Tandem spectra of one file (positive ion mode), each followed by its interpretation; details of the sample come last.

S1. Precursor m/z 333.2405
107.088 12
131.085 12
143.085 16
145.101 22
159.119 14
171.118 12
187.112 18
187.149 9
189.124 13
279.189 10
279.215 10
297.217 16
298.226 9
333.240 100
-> The ion is C21H33O3+. Retention 3.9 min.
Candidates for C21H32O3 [M+H]+, with the chance of each: Alfaxalone, CC(=O)C1CCC2C3CCC4CC(O)CCC4(C)C3C(=O)CC12C 0.11; 17alpha-hydroxypregnenolone, CC(=O)C1(O)CCC2C3CC=C4CC(O)CCC4(C)C3CCC21C 0.03; other 0.86

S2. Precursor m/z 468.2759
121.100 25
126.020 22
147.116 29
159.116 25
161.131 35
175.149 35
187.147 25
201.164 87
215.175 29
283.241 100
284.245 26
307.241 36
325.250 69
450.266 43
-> Level 2: C25H43NO6S | [M+H-H2O]+ | C1CC2C3C(O)CC4CC(O)CCC4(C)C3CCC2(C)C1C(C)CC(=O)NCCS(=O)(=O)O. Retention 3.9 min.

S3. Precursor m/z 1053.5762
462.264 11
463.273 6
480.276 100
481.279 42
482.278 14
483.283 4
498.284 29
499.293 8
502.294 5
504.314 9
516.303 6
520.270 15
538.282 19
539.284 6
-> Ion formula probably C52H90N2NaO14S2+. Retention 4.2 min.

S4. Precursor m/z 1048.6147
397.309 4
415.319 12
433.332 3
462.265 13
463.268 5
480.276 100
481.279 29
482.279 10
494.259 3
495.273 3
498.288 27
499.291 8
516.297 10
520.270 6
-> The ion is C52H94N3O14S2+. This ion alone may not settle the call. Retention 4.2 min.

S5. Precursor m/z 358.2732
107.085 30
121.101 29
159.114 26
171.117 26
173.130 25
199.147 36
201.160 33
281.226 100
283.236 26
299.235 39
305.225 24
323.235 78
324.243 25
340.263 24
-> Ion formula probably C23H36NO2+. Retention 4.7 min.

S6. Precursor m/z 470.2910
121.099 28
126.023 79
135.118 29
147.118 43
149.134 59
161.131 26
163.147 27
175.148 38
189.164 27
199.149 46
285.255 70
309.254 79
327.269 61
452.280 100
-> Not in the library, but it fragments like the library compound (CC(CCC(=O)NCCS(=O)(=O)O)C1CCC2C3CCC4CCCCC4(C)C3CC(O)C12C) offset by -14.0157 = -CH2. Ion C25H44NO5S+, neutral C25H43NO5S. The link is tentative. Retention 4.8 min.

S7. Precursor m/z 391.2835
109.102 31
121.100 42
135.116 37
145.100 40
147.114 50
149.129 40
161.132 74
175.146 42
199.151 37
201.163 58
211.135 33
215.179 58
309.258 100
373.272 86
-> The ion is C24H39O4+. Class: Steroids and steroid derivatives. Retention 4.9 min.

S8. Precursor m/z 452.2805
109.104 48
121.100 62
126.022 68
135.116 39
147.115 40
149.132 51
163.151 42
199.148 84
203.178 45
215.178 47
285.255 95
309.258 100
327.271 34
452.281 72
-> The ion is C25H42NO4S+. Retention 4.9 min.

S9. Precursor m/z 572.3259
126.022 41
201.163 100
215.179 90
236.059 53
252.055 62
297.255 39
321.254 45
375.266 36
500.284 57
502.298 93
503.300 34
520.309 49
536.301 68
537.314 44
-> The ion is C29H50NO8S+. Class: Steroids and steroid derivatives. Retention 5.1 min.

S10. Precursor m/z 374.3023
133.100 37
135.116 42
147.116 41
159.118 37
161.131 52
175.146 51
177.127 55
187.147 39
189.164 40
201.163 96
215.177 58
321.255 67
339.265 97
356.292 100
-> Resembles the [M+H-H2O]+ spectrum of glycodeoxycholic acid (CC(CCC(=O)NCC(=O)O)C1CCC2C3CCC4CC(O)CCC4(C)C3CC(O)C12C, m/z 432.3108); the precursor differs by -C2H2O2. That gives C24H40NO2+. The formula is firmer than the structure. Retention 5.1 min.

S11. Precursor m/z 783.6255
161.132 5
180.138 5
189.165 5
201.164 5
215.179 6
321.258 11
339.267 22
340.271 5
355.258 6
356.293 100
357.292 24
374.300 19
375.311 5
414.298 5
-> The ion is C48H83N2O6+. Class: Steroids and steroid derivatives. Retention 5.1 min.
Candidates for C24H41NO3 [2M+H]+, with the chance of each: CC(CCC(N)=O)C1CCC2C3C(O)CC4CC(O)CCC4(C)C3CCC12C 0.21; CC(CCC(N)=O)C1CCC2C3CC(O)C4CC(O)CCC4(C)C3CCC12C (in silico) 0.16; other 0.63

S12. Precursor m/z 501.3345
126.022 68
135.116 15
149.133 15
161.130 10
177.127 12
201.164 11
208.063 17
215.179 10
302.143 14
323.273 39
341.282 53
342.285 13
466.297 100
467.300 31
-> Taurolithocholic acid, CC(CCC(=O)NCCS(=O)(=O)O)C1CCC2C3CCC4CC(O)CCC4(C)C3CCC12C or a close isomer (C26H45NO5S, [M+NH4]+). Retention 5.2 min.
Candidates for C26H45NO5S [M+NH4]+, with the chance of each: Taurolithocholic acid, CC(CCC(=O)NCCS(=O)(=O)O)C1CCC2C3CCC4CC(O)CCC4(C)C3CCC12C 0.41; CC(CCC(=O)NCCS(=O)(=O)O)C1CCC2C3CCC4CC(O)CCC4(C)C3CC(C)C12 0.03; other 0.56

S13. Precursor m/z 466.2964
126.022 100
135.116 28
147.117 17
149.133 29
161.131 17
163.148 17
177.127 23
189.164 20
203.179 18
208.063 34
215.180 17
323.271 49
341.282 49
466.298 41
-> The ion is C26H44NO4S+. Retention 5.3 min.

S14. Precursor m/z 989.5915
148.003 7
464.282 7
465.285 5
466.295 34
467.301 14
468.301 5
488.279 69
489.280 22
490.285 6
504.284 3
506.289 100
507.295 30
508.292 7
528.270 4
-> The ion is C52H90N2NaO10S2+. Retention 5.3 min.

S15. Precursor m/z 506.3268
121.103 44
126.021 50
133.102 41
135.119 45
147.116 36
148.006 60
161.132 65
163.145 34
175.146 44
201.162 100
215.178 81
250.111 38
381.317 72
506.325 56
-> The ion is C29H48NO4S+. Retention 5.4 min.

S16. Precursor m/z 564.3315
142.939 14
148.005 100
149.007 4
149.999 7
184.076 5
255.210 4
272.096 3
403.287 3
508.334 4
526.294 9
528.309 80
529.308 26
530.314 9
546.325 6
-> C29H51NNaO6S+; most likely C29H51NO6S as [M+Na]+. No structure assigned. Retention 5.4 min.
Candidates for C29H51NO6S [M+Na]+, with the chance of each: 3alpha,7alpha-dihydroxy-5beta-cholestan-26-oyl taurine, CC(CCCC(C)C1CCC2C3C(O)CC4CC(O)CCC4(C)C3CCC12C)C(=O)NCCS(=O)(=O)O 0.30; CC(CCCCCC(=O)NCCS(=O)(=O)O)C1CCC2C3CCC4CC(O)CCC4(C)C3CC(O)C12C (in silico) 0.03; other 0.67

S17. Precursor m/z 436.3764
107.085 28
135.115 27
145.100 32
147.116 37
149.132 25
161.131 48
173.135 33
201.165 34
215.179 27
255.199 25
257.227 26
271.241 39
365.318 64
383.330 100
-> The ion is C27H50NO3+. Class: Steroids and steroid derivatives. Retention 5.4 min.
Candidates for C27H46O3 [M+NH4]+, with the chance of each: 7alpha,25-dihydroxycholesterol, CC(CCCC(C)(C)O)C1CCC2C3C(O)C=C4CC(O)CCC4(C)C3CCC12C 0.22; 1,25-Dihydroxycholesterol, CC(CCCC(C)(C)O)C1CCC2C3CC=C4CC(O)CC(O)C4(C)C3CCC12C 0.05; 7alpha,24-dihydroxycholesterol, CC(C)C(O)CCC(C)C1CCC2C3C(O)C=C4CC(O)CCC4(C)C3CCC12C 0.04; other 0.69

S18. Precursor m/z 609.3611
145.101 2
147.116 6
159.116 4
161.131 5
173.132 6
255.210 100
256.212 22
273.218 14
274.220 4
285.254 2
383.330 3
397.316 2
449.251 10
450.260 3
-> C33H53O10+; most likely C33H52O10 as [M+H]+. No structure assigned. Retention 5.5 min.

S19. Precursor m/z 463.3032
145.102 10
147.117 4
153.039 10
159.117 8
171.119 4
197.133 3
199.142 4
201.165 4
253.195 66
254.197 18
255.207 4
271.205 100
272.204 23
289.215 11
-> C27H43O6+; most likely C27H42O6 as [M+H]+. No structure assigned. Retention 5.7 min.

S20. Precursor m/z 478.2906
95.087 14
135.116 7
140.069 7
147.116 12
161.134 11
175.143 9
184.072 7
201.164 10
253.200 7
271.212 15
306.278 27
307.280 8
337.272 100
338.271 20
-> The ion is C23H45NO7P+. Retention 5.7 min.

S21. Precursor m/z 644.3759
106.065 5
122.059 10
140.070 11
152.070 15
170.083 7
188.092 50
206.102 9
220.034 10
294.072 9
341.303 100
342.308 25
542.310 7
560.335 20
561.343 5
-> C29H59NO12P+; most likely C29H58NO12P as [M+H]+. No structure assigned. Retention 6.2 min.
Candidates for C29H58NO12P [M+H]+, with the chance of each: CCCCCCCCCCCCCCCCCC(=O)OCC(O)COP(=O)(O)OCCNCC1(O)OCC(O)C(O)C1O 0.32; CCCCCCCCCCCCCCCCCC(=O)OC(CO)COP(=O)(O)OCCNCC1(O)OCC(O)C(O)C1O 0.17; other 0.51

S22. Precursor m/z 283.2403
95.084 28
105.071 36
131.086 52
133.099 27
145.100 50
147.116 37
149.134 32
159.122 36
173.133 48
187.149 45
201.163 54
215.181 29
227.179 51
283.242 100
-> The ion is C21H31+. Retention 6.2 min.

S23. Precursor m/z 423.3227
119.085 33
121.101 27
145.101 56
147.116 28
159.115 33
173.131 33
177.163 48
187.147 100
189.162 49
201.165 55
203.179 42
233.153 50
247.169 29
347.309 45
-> The ion is C29H43O2+. Retention 6.9 min.

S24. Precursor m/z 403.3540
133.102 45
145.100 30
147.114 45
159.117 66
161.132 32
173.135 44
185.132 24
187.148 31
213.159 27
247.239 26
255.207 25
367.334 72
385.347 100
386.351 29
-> The ion is C27H47O2+. Retention 7.3 min.

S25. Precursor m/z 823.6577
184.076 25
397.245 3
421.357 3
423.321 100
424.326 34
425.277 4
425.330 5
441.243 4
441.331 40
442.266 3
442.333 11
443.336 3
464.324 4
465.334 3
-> The ion is C54H88NaO4+. Retention 8.1 min.

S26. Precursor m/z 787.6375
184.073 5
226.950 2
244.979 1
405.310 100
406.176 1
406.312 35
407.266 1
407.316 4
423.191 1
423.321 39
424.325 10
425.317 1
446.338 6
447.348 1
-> The ion is C54H84NaO2+. Retention 9.1 min.

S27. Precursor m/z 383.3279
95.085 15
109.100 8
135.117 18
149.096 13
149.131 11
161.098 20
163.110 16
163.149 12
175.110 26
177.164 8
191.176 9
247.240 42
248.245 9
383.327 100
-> Level 2: C27H42O | [M+H]+ | C1(C(C)CCCC(C)C)CCC2C3=CC=C4CC(=O)CCC4(C)C3CCC21C. Retention 9.1 min.

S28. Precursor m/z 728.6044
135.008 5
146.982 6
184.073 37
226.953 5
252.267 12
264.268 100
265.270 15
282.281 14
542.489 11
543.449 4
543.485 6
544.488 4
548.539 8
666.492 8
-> Level 3: HexCer 18:1;O2/18:0 | C42H81NO8 | [M+H]+. Retention 9.2 min.

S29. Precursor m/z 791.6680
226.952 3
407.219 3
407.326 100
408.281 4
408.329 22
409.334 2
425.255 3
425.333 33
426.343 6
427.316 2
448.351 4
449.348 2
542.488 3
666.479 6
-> The ion is C54H88NaO2+. Retention 9.3 min.

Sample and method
Source given for the study: animalia
Mass spectrometer: maXis
Preparation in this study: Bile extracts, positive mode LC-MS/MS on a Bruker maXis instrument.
Method: positive mode LC-MS/MS, maXis
Material: bile
Title: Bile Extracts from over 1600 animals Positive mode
Keywords: Bile Acids, Animals, Bile Salts
